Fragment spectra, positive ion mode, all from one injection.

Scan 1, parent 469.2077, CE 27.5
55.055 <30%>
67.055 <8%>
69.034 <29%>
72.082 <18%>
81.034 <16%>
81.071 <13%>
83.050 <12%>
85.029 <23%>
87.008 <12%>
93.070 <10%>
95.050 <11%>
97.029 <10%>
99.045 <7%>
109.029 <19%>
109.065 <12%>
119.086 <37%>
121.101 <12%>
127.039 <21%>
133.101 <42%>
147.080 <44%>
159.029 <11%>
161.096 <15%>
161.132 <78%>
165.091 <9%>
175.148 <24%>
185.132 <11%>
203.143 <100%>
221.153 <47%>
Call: Likely formula C23H32O10 ([M+H]+, ion C23H33O10+). Estimated probability 0.92.

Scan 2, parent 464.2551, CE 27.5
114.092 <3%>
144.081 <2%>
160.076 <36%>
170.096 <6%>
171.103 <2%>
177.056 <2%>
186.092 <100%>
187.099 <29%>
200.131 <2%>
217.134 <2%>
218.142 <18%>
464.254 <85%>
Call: Composition C27H34N3O4+; not identified further. Estimated probability 0.97.

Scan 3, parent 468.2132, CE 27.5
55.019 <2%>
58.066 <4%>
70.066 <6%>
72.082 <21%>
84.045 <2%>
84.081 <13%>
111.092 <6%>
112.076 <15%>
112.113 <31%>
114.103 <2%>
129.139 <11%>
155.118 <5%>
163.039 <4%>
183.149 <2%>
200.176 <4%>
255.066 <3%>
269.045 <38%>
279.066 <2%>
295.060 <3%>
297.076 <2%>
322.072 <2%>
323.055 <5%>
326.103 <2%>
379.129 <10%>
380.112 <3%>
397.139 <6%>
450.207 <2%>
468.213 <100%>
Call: Composition C25H30N3O6+; not identified further. Estimated probability 0.90.

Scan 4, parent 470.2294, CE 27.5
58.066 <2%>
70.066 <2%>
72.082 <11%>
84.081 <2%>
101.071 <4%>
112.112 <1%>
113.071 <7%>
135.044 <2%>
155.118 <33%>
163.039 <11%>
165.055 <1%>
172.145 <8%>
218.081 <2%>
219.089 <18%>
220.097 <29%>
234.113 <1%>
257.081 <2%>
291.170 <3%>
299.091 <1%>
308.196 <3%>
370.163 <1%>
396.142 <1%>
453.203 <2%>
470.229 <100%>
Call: Likely formula C25H31N3O6 ([M+H]+, ion C25H32N3O6+). Estimated probability 0.96.

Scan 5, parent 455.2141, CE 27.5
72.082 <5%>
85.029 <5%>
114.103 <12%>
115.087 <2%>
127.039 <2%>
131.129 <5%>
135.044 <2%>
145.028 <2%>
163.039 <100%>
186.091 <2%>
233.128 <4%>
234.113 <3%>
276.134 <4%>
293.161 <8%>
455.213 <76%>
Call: Likely formula C20H30N4O8 ([M+H]+, ion C20H31N4O8+). Class: Cinnamic acids and derivatives. Estimated probability 0.97.

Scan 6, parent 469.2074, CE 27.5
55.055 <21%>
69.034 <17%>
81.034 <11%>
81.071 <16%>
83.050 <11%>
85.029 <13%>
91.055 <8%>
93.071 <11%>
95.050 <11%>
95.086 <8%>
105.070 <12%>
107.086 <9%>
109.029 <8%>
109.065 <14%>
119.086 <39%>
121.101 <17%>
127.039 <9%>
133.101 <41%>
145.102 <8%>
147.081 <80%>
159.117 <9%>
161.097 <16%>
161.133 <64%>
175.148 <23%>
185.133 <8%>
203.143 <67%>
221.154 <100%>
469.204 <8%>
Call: Composition C23H33O10+; not identified further. Estimated probability 0.96.

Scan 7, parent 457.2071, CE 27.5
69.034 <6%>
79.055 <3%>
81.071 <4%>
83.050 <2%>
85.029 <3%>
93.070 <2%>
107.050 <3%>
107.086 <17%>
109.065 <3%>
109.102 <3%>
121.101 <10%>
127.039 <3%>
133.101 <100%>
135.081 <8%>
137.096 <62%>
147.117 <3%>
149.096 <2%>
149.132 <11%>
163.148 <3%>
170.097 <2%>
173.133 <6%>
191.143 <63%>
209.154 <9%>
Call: Composition C22H33O10+; not identified further. Estimated probability 1.00.

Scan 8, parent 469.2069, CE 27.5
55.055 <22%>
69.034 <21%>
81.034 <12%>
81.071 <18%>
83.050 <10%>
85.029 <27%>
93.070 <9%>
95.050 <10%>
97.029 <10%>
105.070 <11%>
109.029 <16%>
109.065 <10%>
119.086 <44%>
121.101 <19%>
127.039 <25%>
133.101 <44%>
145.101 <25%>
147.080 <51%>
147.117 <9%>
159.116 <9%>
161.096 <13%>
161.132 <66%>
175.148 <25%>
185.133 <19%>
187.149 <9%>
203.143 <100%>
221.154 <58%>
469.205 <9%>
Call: Composition C23H33O10+; not identified further. Estimated probability 0.96.

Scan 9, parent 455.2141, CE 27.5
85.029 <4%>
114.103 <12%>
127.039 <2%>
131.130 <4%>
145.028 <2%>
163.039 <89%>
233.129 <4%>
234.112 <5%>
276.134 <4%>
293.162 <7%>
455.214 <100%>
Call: Likely formula C20H30N4O8 ([M+H]+, ion C20H31N4O8+). Estimated probability 0.98.

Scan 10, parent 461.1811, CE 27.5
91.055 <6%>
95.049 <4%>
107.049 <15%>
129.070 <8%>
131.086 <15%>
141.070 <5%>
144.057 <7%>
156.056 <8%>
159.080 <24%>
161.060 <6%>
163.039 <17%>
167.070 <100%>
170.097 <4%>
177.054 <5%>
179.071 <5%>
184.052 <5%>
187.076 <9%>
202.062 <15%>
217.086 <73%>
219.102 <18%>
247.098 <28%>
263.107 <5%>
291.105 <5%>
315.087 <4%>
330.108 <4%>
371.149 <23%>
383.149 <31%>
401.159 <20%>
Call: Composition C24H29O9+; not identified further. Estimated probability 1.00.

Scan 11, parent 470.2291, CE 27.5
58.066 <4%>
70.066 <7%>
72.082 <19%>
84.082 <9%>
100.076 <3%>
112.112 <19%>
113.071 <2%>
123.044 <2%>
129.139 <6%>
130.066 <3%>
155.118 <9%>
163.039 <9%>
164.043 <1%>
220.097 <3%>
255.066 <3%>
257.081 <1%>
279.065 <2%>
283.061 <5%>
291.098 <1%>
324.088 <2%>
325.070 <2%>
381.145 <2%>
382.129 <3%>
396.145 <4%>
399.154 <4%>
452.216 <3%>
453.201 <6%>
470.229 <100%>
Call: Likely formula C25H31N3O6 ([M+H]+, ion C25H32N3O6+). Estimated probability 0.95.

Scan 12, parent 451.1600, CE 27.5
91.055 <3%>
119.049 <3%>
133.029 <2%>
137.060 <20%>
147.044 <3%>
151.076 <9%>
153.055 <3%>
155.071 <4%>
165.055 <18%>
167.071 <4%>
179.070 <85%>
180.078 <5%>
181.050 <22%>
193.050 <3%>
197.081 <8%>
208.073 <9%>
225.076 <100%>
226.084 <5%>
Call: Composition C22H27O10+; not identified further. Estimated probability 0.99.

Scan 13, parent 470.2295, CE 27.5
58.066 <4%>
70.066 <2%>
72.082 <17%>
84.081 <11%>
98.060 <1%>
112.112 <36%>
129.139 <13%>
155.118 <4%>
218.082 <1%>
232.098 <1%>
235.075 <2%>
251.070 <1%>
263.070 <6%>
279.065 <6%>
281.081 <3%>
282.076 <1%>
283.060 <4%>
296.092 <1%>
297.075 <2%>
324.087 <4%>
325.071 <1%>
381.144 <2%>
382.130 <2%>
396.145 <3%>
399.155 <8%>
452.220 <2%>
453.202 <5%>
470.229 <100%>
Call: Likely formula C25H31N3O6 ([M+H]+, ion C25H32N3O6+). Estimated probability 0.97.

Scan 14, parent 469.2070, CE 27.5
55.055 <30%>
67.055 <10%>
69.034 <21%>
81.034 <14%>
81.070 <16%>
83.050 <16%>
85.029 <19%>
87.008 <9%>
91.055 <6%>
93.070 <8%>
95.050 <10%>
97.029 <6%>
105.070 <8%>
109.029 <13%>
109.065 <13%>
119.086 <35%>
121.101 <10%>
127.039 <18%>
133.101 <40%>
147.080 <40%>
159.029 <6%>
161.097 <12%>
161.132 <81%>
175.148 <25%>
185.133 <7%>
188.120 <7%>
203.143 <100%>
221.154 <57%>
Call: Composition C23H33O10+; not identified further. Estimated probability 0.96.

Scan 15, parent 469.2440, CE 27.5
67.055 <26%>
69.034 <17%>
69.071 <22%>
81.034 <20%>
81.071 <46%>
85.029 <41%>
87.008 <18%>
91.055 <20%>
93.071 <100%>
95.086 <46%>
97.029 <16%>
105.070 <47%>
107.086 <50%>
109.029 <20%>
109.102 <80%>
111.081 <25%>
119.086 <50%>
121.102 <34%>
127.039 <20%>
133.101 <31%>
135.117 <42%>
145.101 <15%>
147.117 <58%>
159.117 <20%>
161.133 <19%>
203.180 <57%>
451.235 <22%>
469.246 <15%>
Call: Composition C24H37O9+; not identified further. Estimated probability 0.98.

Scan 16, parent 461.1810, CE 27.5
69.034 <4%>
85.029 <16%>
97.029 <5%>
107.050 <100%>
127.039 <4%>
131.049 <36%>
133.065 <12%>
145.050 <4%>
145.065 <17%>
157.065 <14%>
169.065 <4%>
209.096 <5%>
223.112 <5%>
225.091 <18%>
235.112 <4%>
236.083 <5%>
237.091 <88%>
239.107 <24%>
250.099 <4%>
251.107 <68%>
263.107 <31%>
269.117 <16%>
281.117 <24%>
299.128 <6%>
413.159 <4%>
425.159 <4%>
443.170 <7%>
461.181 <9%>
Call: Composition C24H29O9+; not identified further. Estimated probability 0.98.

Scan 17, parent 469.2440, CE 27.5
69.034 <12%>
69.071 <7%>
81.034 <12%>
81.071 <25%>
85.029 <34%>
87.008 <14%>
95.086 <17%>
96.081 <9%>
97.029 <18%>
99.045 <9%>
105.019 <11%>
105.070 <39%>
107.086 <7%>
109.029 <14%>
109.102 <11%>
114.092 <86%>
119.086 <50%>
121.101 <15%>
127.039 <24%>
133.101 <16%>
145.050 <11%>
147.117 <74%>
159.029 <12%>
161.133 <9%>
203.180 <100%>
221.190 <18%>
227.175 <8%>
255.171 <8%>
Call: Composition C24H37O9+; not identified further. Estimated probability 0.98.

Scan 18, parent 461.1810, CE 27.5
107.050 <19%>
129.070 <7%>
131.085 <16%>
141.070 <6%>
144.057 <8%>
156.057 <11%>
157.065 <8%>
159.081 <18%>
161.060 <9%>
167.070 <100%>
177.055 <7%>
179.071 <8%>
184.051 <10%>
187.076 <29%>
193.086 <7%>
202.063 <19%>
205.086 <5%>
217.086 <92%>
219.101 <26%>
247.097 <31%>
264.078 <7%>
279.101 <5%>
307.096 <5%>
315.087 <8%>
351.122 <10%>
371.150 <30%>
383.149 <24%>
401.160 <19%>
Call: Composition C24H29O9+; not identified further. Estimated probability 1.00.

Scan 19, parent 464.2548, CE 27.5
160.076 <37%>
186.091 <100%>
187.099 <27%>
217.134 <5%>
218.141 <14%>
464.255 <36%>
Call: Composition C27H34N3O4+; not identified further. Estimated probability 0.97.

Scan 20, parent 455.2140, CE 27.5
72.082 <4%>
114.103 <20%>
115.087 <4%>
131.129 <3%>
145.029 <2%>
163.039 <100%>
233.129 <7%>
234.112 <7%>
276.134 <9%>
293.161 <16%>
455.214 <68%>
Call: Likely formula C20H30N4O8 ([M+H]+, ion C20H31N4O8+). Estimated probability 0.99.

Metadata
Source given for the study: Selaginella moellendorffii
MS platform: Q Exactive
Data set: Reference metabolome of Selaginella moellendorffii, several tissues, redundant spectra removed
